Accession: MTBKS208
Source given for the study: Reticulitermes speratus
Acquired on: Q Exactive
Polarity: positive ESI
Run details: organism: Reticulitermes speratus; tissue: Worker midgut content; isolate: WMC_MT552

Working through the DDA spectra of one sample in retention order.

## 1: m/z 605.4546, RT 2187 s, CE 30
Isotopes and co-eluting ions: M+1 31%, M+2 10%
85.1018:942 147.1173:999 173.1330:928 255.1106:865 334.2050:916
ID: Tentative composition C35H66KO5+.
Peak formulas, by exact mass: 173.1330 = C13H17+; 147.1173 = C11H15+; 85.1018 = C6H13+

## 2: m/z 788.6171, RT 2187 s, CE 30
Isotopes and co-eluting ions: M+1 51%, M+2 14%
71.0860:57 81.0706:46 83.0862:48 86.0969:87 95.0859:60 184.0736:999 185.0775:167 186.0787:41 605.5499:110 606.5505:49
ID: Level 3: PC 36:1 | C44H86NO8P | [M+H]+. Sum composition; the individual chains are not resolved.
Peak formulas, by exact mass: 184.0736 = C5H15NO4P+; 95.0859 = C7H11+; 86.0969 = C5H12N+; 83.0862 = C6H11+; 81.0706 = C6H9+; 71.0860 = C5H11+

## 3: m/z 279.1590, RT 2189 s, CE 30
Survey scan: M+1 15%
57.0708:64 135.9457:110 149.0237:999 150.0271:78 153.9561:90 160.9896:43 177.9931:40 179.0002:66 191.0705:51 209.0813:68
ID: Ion C16H23O4+, likely [M+H]+ of C16H22O4; structure open. Class: Benzene and substituted derivatives.
Peak formulas, by exact mass: 209.0813 = C11H13O4+ loss of C5H10; 191.0705 = C11H11O3+ loss of C5H12O; 149.0237 = C8H5O3+ loss of C8H18O; 57.0708 = C4H9+
Structure candidates for C16H22O4 [M+H]+, most likely first: Dibutyl phthalate, CCCCOC(=O)c1ccccc1C(=O)OCCCC (30%); Diisobutyl phthalate, CC(C)COC(=O)c1ccccc1C(=O)OCC(C)C (9%); something else (61%)
